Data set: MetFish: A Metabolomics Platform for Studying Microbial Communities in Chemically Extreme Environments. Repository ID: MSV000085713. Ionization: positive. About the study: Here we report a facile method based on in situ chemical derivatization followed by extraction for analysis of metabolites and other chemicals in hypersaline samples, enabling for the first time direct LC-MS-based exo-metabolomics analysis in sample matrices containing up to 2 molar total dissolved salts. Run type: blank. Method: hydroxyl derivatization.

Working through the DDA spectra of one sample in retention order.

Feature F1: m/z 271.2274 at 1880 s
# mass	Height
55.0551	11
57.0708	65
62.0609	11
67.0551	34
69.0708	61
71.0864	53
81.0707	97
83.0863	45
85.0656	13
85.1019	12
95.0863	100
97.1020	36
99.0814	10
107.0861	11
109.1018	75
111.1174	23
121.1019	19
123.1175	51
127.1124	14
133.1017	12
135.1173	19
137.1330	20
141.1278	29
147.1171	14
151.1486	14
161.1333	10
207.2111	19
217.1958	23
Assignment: The ion is C16H31O3+.
Structure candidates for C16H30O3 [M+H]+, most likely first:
- 9-Oxohexadecanoic acid, CCCCCCCC(=O)CCCCCCCC(=O)O, p=0.12
- 10-keto palmitic acid, CCCCCCC(=O)CCCCCCCCC(=O)O, p=0.05
- other, p=0.83
Annotated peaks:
- 55.0551 C4H7+
- 57.0708 C4H9+
- 67.0551 C5H7+
- 69.0708 C5H9+
- 71.0864 C5H11+
- 81.0707 C6H9+
- 83.0863 C6H11+
- 85.0656 C5H9O+
- 85.1019 C6H13+
- 95.0863 C7H11+
- 97.1020 C7H13+
- 99.0814 C6H11O+
- 107.0861 C8H11+
- 109.1018 C8H13+
- 111.1174 C8H15+
- 121.1019 C9H13+
- 123.1175 C9H15+
- 127.1124 C8H15O+
- 133.1017 C10H13+
- 135.1173 C10H15+
- 137.1330 C10H17+
- 141.1278 C9H17O+
- 147.1171 C11H15+
- 151.1486 C11H19+
- 207.2111 C15H27+
- 217.1958 C16H25+

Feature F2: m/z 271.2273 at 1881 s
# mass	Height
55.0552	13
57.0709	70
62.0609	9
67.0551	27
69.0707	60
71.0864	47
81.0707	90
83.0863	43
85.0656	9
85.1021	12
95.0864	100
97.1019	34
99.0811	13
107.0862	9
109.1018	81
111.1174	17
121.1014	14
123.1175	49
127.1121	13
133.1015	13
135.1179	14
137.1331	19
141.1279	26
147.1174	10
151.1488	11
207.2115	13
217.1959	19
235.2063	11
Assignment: The ion is C16H31O3+.
Annotated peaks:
- 55.0552 C4H7+
- 57.0709 C4H9+
- 67.0551 C5H7+
- 69.0707 C5H9+
- 71.0864 C5H11+
- 81.0707 C6H9+
- 83.0863 C6H11+
- 85.0656 C5H9O+
- 85.1021 C6H13+
- 95.0864 C7H11+
- 97.1019 C7H13+
- 99.0811 C6H11O+
- 107.0862 C8H11+
- 109.1018 C8H13+
- 111.1174 C8H15+
- 121.1014 C9H13+
- 123.1175 C9H15+
- 127.1121 C8H15O+
- 133.1015 C10H13+
- 135.1179 C10H15+
- 137.1331 C10H17+
- 141.1279 C9H17O+
- 147.1174 C11H15+
- 151.1488 C11H19+
- 207.2115 C15H27+
- 217.1959 C16H25+
- 235.2063 C16H27O+

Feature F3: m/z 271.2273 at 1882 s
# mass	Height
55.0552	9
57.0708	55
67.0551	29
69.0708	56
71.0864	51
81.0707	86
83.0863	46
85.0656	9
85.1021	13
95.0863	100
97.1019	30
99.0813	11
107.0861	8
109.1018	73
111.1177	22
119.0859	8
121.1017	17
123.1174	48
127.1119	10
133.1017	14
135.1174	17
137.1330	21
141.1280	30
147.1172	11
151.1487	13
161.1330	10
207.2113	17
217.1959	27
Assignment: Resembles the [M+H]+ spectrum of 8-hydroxy-8-(3-octyloxiran-2-yl)octanoic acid (CCCCCCCCC1OC1C(O)CCCCCCC(=O)O, m/z 315.2530); the precursor differs by -C2H4O. So [M+H]+ of C16H30O3. The formula is firmer than the structure.
Annotated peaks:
- 55.0552 C4H7+
- 57.0708 C4H9+
- 67.0551 C5H7+
- 69.0708 C5H9+
- 71.0864 C5H11+
- 81.0707 C6H9+
- 83.0863 C6H11+
- 95.0863 C7H11+
- 97.1019 C7H13+
- 107.0861 C8H11+
- 109.1018 C8H13+
- 111.1177 C8H15+
- 121.1017 C9H13+
- 123.1174 C9H15+
- 133.1017 C10H13+
- 135.1174 C10H15+
- 137.1330 C10H17+
- 141.1280 C9H17O+
- 217.1959 C16H25+

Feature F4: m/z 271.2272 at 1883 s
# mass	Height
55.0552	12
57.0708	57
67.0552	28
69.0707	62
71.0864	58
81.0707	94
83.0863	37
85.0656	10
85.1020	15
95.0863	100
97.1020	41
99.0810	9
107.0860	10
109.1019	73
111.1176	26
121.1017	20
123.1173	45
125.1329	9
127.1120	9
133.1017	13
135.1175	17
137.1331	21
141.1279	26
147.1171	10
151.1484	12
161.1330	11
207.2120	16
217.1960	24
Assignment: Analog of 8-hydroxy-8-(3-octyloxiran-2-yl)octanoic acid (CCCCCCCCC1OC1C(O)CCCCCCC(=O)O); mass difference -44.0262, -C2H4O. Formula C16H30O3, [M+H]+. The link is tentative.
Annotated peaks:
- 55.0552 C4H7+
- 57.0708 C4H9+
- 67.0552 C5H7+
- 69.0707 C5H9+
- 71.0864 C5H11+
- 81.0707 C6H9+
- 83.0863 C6H11+
- 95.0863 C7H11+
- 97.1020 C7H13+
- 107.0860 C8H11+
- 109.1019 C8H13+
- 111.1176 C8H15+
- 121.1017 C9H13+
- 123.1173 C9H15+
- 133.1017 C10H13+
- 135.1175 C10H15+
- 137.1331 C10H17+
- 141.1279 C9H17O+
- 217.1960 C16H25+

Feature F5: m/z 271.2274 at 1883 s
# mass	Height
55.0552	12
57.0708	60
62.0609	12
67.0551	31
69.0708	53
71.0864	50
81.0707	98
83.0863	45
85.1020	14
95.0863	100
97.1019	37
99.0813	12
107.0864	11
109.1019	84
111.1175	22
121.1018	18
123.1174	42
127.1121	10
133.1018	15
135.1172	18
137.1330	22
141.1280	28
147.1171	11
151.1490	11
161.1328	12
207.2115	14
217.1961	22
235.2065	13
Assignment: The ion is C16H31O3+.
Structure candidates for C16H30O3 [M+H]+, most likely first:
- 9-Oxohexadecanoic acid, CCCCCCCC(=O)CCCCCCCC(=O)O, p=0.12
- 10-keto palmitic acid, CCCCCCC(=O)CCCCCCCCC(=O)O, p=0.05
- other, p=0.83
Annotated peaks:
- 55.0552 C4H7+
- 57.0708 C4H9+
- 67.0551 C5H7+
- 69.0708 C5H9+
- 71.0864 C5H11+
- 81.0707 C6H9+
- 83.0863 C6H11+
- 85.1020 C6H13+
- 95.0863 C7H11+
- 97.1019 C7H13+
- 99.0813 C6H11O+
- 107.0864 C8H11+
- 109.1019 C8H13+
- 111.1175 C8H15+
- 121.1018 C9H13+
- 123.1174 C9H15+
- 127.1121 C8H15O+
- 133.1018 C10H13+
- 135.1172 C10H15+
- 137.1330 C10H17+
- 141.1280 C9H17O+
- 147.1171 C11H15+
- 151.1490 C11H19+
- 207.2115 C15H27+
- 217.1961 C16H25+
- 235.2065 C16H27O+

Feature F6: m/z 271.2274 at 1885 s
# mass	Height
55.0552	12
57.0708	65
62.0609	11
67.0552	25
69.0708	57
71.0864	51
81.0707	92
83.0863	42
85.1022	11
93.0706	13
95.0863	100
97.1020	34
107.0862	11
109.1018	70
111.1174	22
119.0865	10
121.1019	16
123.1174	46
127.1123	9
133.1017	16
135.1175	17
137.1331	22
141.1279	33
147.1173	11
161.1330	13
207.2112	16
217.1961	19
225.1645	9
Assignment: The ion is C16H31O3+.
Structure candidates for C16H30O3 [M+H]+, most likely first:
- 9-Oxohexadecanoic acid, CCCCCCCC(=O)CCCCCCCC(=O)O, p=0.12
- 10-keto palmitic acid, CCCCCCC(=O)CCCCCCCCC(=O)O, p=0.05
- other, p=0.83
Annotated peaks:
- 55.0552 C4H7+
- 57.0708 C4H9+
- 67.0552 C5H7+
- 69.0708 C5H9+
- 71.0864 C5H11+
- 81.0707 C6H9+
- 83.0863 C6H11+
- 85.1022 C6H13+
- 93.0706 C7H9+
- 95.0863 C7H11+
- 97.1020 C7H13+
- 107.0862 C8H11+
- 109.1018 C8H13+
- 111.1174 C8H15+
- 119.0865 C9H11+
- 121.1019 C9H13+
- 123.1174 C9H15+
- 127.1123 C8H15O+
- 133.1017 C10H13+
- 135.1175 C10H15+
- 137.1331 C10H17+
- 141.1279 C9H17O+
- 147.1173 C11H15+
- 207.2112 C15H27+
- 217.1961 C16H25+

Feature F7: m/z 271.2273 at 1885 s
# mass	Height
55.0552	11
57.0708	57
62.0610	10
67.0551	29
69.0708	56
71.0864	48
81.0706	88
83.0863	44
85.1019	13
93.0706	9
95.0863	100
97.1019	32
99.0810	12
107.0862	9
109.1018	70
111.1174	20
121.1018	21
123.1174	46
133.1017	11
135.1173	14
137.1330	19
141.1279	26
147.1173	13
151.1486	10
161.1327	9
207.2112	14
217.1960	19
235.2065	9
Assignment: The ion is C16H31O3+.
Annotated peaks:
- 55.0552 C4H7+
- 57.0708 C4H9+
- 67.0551 C5H7+
- 69.0708 C5H9+
- 71.0864 C5H11+
- 81.0706 C6H9+
- 83.0863 C6H11+
- 85.1019 C6H13+
- 93.0706 C7H9+
- 95.0863 C7H11+
- 97.1019 C7H13+
- 99.0810 C6H11O+
- 107.0862 C8H11+
- 109.1018 C8H13+
- 111.1174 C8H15+
- 121.1018 C9H13+
- 123.1174 C9H15+
- 133.1017 C10H13+
- 135.1173 C10H15+
- 137.1330 C10H17+
- 141.1279 C9H17O+
- 147.1173 C11H15+
- 151.1486 C11H19+
- 207.2112 C15H27+
- 217.1960 C16H25+
- 235.2065 C16H27O+

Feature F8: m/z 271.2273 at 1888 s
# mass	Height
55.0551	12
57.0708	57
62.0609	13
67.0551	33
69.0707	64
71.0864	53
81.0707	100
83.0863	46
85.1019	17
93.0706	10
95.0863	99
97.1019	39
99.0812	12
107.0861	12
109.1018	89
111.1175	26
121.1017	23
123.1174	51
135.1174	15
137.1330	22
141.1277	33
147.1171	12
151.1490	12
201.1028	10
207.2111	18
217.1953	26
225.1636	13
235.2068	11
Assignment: Likely formula C16H30O3 ([M+H]+, ion C16H31O3+). Class: Fatty Acyls.
Annotated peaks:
- 55.0551 C4H7+
- 57.0708 C4H9+
- 67.0551 C5H7+
- 69.0707 C5H9+
- 71.0864 C5H11+
- 81.0707 C6H9+
- 83.0863 C6H11+
- 85.1019 C6H13+
- 93.0706 C7H9+
- 95.0863 C7H11+
- 97.1019 C7H13+
- 99.0812 C6H11O+
- 107.0861 C8H11+
- 109.1018 C8H13+
- 111.1175 C8H15+
- 121.1017 C9H13+
- 123.1174 C9H15+
- 135.1174 C10H15+
- 137.1330 C10H17+
- 141.1277 C9H17O+
- 147.1171 C11H15+
- 151.1490 C11H19+
- 207.2111 C15H27+
- 235.2068 C16H27O+

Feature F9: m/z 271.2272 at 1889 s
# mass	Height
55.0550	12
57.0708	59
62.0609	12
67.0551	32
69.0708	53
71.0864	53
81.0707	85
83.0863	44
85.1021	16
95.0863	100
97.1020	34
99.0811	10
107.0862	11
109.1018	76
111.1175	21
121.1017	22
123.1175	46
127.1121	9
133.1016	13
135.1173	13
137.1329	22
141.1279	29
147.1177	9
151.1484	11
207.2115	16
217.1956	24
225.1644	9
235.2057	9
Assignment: The ion is C16H31O3+.
Annotated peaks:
- 55.0550 C4H7+
- 57.0708 C4H9+
- 67.0551 C5H7+
- 69.0708 C5H9+
- 71.0864 C5H11+
- 81.0707 C6H9+
- 83.0863 C6H11+
- 85.1021 C6H13+
- 95.0863 C7H11+
- 97.1020 C7H13+
- 99.0811 C6H11O+
- 107.0862 C8H11+
- 109.1018 C8H13+
- 111.1175 C8H15+
- 121.1017 C9H13+
- 123.1175 C9H15+
- 127.1121 C8H15O+
- 133.1016 C10H13+
- 135.1173 C10H15+
- 137.1329 C10H17+
- 141.1279 C9H17O+
- 147.1177 C11H15+
- 151.1484 C11H19+
- 207.2115 C15H27+
- 217.1956 C16H25+

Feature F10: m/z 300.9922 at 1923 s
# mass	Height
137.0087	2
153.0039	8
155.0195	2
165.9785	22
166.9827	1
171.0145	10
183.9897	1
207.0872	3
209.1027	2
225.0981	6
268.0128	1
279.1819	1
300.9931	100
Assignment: Likely formula C14H8N2S3 ([M+H]+, ion C14H9N2S3+).
Structure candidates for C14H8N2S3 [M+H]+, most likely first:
- 2-(1,3-benzothiazol-2-ylsulfanyl)-1,3-benzothiazole, c1ccc2sc(Sc3nc4ccccc4s3)nc2c1, p=0.18
- 1-isothiocyanato-4-(4-isothiocyanatophenyl)sulfanylbenzene, S=C=Nc1ccc(Sc2ccc(N=C=S)cc2)cc1, p=0.15
- 1-isothiocyanato-2-(2-isothiocyanatophenyl)sulfanylbenzene, S=C=Nc1ccccc1Sc1ccccc1N=C=S, p=0.03
- other, p=0.64
Annotated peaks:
- 165.9785 C7H4NS2+
- 300.9931 precursor

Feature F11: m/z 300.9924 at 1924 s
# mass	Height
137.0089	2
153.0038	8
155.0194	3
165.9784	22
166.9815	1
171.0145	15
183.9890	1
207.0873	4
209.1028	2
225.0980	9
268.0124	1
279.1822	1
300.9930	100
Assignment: Likely formula C14H8N2S3 ([M+H]+, ion C14H9N2S3+).
Structure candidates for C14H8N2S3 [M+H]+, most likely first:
- 2-(1,3-benzothiazol-2-ylsulfanyl)-1,3-benzothiazole, c1ccc2sc(Sc3nc4ccccc4s3)nc2c1, p=0.18
- 1-isothiocyanato-4-(4-isothiocyanatophenyl)sulfanylbenzene, S=C=Nc1ccc(Sc2ccc(N=C=S)cc2)cc1, p=0.15
- 1-isothiocyanato-2-(2-isothiocyanatophenyl)sulfanylbenzene, S=C=Nc1ccccc1Sc1ccccc1N=C=S, p=0.03
- other, p=0.64
Annotated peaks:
- 165.9784 C7H4NS2+
- 300.9930 precursor

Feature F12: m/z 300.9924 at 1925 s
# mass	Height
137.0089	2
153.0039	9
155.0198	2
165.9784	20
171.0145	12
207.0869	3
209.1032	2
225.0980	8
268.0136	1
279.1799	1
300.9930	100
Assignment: Likely formula C14H8N2S3 ([M+H]+, ion C14H9N2S3+).
Structure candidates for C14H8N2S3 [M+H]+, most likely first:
- 2-(1,3-benzothiazol-2-ylsulfanyl)-1,3-benzothiazole, c1ccc2sc(Sc3nc4ccccc4s3)nc2c1, p=0.18
- 1-isothiocyanato-4-(4-isothiocyanatophenyl)sulfanylbenzene, S=C=Nc1ccc(Sc2ccc(N=C=S)cc2)cc1, p=0.15
- 1-isothiocyanato-2-(2-isothiocyanatophenyl)sulfanylbenzene, S=C=Nc1ccccc1Sc1ccccc1N=C=S, p=0.03
- other, p=0.64
Annotated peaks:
- 165.9784 C7H4NS2+
- 300.9930 precursor

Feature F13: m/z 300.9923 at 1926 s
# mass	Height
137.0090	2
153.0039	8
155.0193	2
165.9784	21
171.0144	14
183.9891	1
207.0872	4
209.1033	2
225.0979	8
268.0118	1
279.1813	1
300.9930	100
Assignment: Likely formula C14H8N2S3 ([M+H]+, ion C14H9N2S3+).
Structure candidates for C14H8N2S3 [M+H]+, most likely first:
- 2-(1,3-benzothiazol-2-ylsulfanyl)-1,3-benzothiazole, c1ccc2sc(Sc3nc4ccccc4s3)nc2c1, p=0.18
- 1-isothiocyanato-4-(4-isothiocyanatophenyl)sulfanylbenzene, S=C=Nc1ccc(Sc2ccc(N=C=S)cc2)cc1, p=0.15
- 1-isothiocyanato-2-(2-isothiocyanatophenyl)sulfanylbenzene, S=C=Nc1ccccc1Sc1ccccc1N=C=S, p=0.03
- other, p=0.64
Annotated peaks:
- 165.9784 C7H4NS2+
- 300.9930 precursor

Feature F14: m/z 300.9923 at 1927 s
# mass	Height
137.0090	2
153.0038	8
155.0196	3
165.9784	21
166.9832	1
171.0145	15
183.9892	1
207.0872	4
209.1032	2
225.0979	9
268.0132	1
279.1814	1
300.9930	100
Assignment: Likely formula C14H8N2S3 ([M+H]+, ion C14H9N2S3+).
Structure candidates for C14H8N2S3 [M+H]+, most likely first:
- 2-(1,3-benzothiazol-2-ylsulfanyl)-1,3-benzothiazole, c1ccc2sc(Sc3nc4ccccc4s3)nc2c1, p=0.18
- 1-isothiocyanato-4-(4-isothiocyanatophenyl)sulfanylbenzene, S=C=Nc1ccc(Sc2ccc(N=C=S)cc2)cc1, p=0.15
- 1-isothiocyanato-2-(2-isothiocyanatophenyl)sulfanylbenzene, S=C=Nc1ccccc1Sc1ccccc1N=C=S, p=0.03
- other, p=0.64
Annotated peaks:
- 165.9784 C7H4NS2+
- 300.9930 precursor

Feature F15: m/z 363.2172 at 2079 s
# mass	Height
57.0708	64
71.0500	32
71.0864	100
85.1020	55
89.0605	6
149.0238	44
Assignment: Likely formula C21H30O5 ([M+H]+, ion C21H31O5+).
Annotated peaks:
- 57.0708 C4H9+
- 71.0500 C4H7O+
- 71.0864 C5H11+
- 85.1020 C6H13+
- 149.0238 C8H5O3+

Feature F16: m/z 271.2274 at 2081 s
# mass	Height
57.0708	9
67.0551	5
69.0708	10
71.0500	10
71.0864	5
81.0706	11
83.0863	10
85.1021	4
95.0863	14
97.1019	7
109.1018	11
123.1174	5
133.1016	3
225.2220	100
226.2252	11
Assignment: The ion is C16H31O3+. Class: Fatty Acyls.
Annotated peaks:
- 57.0708 C4H9+
- 67.0551 C5H7+
- 69.0708 C5H9+
- 71.0500 C4H7O+
- 71.0864 C5H11+
- 81.0706 C6H9+
- 83.0863 C6H11+
- 95.0863 C7H11+
- 97.1019 C7H13+
- 109.1018 C8H13+
- 123.1174 C9H15+
- 225.2220 C15H29O+

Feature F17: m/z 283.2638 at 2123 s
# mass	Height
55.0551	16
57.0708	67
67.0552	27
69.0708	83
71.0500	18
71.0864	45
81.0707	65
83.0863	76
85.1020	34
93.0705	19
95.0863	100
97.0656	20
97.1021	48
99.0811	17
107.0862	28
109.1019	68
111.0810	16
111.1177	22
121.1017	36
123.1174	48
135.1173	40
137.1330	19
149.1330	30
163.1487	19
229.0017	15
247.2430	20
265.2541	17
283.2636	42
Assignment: Likely formula C18H34O2 ([M+H]+, ion C18H35O2+).
Annotated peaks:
- 55.0551 C4H7+
- 57.0708 C4H9+
- 67.0552 C5H7+
- 69.0708 C5H9+
- 71.0500 C4H7O+
- 71.0864 C5H11+
- 81.0707 C6H9+
- 83.0863 C6H11+
- 85.1020 C6H13+
- 93.0705 C7H9+
- 95.0863 C7H11+
- 97.0656 C6H9O+
- 97.1021 C7H13+
- 99.0811 C6H11O+
- 107.0862 C8H11+
- 109.1019 C8H13+
- 111.0810 C7H11O+
- 111.1177 C8H15+
- 121.1017 C9H13+
- 123.1174 C9H15+
- 135.1173 C10H15+
- 137.1330 C10H17+
- 149.1330 C11H17+
- 247.2430 C18H31+
- 265.2541 C18H33O+
- 283.2636 precursor

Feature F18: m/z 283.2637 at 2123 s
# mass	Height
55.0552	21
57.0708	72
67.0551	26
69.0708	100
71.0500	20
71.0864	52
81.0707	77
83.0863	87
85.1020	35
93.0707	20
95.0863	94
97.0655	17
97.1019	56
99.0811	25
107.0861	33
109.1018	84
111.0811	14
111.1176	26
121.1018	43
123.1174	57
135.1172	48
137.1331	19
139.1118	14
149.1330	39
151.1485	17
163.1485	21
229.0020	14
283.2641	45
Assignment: Likely formula C18H34O2 ([M+H]+, ion C18H35O2+).
Annotated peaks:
- 55.0552 C4H7+
- 57.0708 C4H9+
- 67.0551 C5H7+
- 69.0708 C5H9+
- 71.0500 C4H7O+
- 71.0864 C5H11+
- 81.0707 C6H9+
- 83.0863 C6H11+
- 85.1020 C6H13+
- 93.0707 C7H9+
- 95.0863 C7H11+
- 97.0655 C6H9O+
- 97.1019 C7H13+
- 99.0811 C6H11O+
- 107.0861 C8H11+
- 109.1018 C8H13+
- 111.0811 C7H11O+
- 111.1176 C8H15+
- 121.1018 C9H13+
- 123.1174 C9H15+
- 135.1172 C10H15+
- 137.1331 C10H17+
- 139.1118 C9H15O+
- 149.1330 C11H17+
- 151.1485 C11H19+
- 283.2641 precursor

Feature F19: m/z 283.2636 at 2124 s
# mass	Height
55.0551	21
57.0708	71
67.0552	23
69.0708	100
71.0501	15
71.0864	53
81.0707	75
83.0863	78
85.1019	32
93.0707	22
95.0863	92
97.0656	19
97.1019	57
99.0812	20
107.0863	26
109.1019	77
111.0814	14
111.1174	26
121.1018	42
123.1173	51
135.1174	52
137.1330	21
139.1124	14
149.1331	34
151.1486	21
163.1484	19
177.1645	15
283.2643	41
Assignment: Likely formula C18H34O2 ([M+H]+, ion C18H35O2+).
Annotated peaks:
- 55.0551 C4H7+
- 57.0708 C4H9+
- 67.0552 C5H7+
- 69.0708 C5H9+
- 71.0501 C4H7O+
- 71.0864 C5H11+
- 81.0707 C6H9+
- 83.0863 C6H11+
- 85.1019 C6H13+
- 93.0707 C7H9+
- 95.0863 C7H11+
- 97.0656 C6H9O+
- 97.1019 C7H13+
- 99.0812 C6H11O+
- 107.0863 C8H11+
- 109.1019 C8H13+
- 111.0814 C7H11O+
- 111.1174 C8H15+
- 121.1018 C9H13+
- 123.1173 C9H15+
- 135.1174 C10H15+
- 137.1330 C10H17+
- 139.1124 C9H15O+
- 149.1331 C11H17+
- 151.1486 C11H19+
- 283.2643 precursor

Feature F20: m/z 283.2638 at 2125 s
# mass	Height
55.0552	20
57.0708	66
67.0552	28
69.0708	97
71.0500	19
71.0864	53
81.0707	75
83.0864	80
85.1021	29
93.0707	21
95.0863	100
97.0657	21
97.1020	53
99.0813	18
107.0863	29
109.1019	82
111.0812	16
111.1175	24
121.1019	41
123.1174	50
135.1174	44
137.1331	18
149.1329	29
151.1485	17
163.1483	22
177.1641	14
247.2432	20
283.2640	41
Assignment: Likely formula C18H34O2 ([M+H]+, ion C18H35O2+).
Annotated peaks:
- 55.0552 C4H7+
- 57.0708 C4H9+
- 67.0552 C5H7+
- 69.0708 C5H9+
- 71.0500 C4H7O+
- 71.0864 C5H11+
- 81.0707 C6H9+
- 83.0864 C6H11+
- 85.1021 C6H13+
- 93.0707 C7H9+
- 95.0863 C7H11+
- 97.0657 C6H9O+
- 97.1020 C7H13+
- 99.0813 C6H11O+
- 107.0863 C8H11+
- 109.1019 C8H13+
- 111.0812 C7H11O+
- 111.1175 C8H15+
- 121.1019 C9H13+
- 123.1174 C9H15+
- 135.1174 C10H15+
- 137.1331 C10H17+
- 149.1329 C11H17+
- 151.1485 C11H19+
- 247.2432 C18H31+
- 283.2640 precursor

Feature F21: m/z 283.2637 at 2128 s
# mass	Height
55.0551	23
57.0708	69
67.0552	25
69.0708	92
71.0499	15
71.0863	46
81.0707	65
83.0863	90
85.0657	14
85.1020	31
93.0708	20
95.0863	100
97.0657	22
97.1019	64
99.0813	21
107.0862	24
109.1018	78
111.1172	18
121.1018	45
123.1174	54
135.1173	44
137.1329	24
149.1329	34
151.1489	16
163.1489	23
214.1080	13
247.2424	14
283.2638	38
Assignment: Likely formula C18H34O2 ([M+H]+, ion C18H35O2+).
Annotated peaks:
- 55.0551 C4H7+
- 57.0708 C4H9+
- 67.0552 C5H7+
- 69.0708 C5H9+
- 71.0499 C4H7O+
- 71.0863 C5H11+
- 81.0707 C6H9+
- 83.0863 C6H11+
- 85.0657 C5H9O+
- 85.1020 C6H13+
- 93.0708 C7H9+
- 95.0863 C7H11+
- 97.0657 C6H9O+
- 97.1019 C7H13+
- 99.0813 C6H11O+
- 107.0862 C8H11+
- 109.1018 C8H13+
- 111.1172 C8H15+
- 121.1018 C9H13+
- 123.1174 C9H15+
- 135.1173 C10H15+
- 137.1329 C10H17+
- 149.1329 C11H17+
- 151.1489 C11H19+
- 283.2638 precursor

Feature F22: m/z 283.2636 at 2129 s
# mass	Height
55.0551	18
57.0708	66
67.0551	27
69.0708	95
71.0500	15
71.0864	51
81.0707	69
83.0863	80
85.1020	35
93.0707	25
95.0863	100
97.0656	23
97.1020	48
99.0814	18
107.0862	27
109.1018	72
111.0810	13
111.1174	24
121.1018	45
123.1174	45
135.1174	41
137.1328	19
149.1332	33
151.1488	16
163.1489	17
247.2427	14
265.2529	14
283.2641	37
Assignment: Likely formula C18H34O2 ([M+H]+, ion C18H35O2+).
Annotated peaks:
- 55.0551 C4H7+
- 57.0708 C4H9+
- 67.0551 C5H7+
- 69.0708 C5H9+
- 71.0500 C4H7O+
- 71.0864 C5H11+
- 81.0707 C6H9+
- 83.0863 C6H11+
- 85.1020 C6H13+
- 93.0707 C7H9+
- 95.0863 C7H11+
- 97.0656 C6H9O+
- 97.1020 C7H13+
- 99.0814 C6H11O+
- 107.0862 C8H11+
- 109.1018 C8H13+
- 111.0810 C7H11O+
- 111.1174 C8H15+
- 121.1018 C9H13+
- 123.1174 C9H15+
- 135.1174 C10H15+
- 137.1328 C10H17+
- 149.1332 C11H17+
- 151.1488 C11H19+
- 247.2427 C18H31+
- 283.2641 precursor
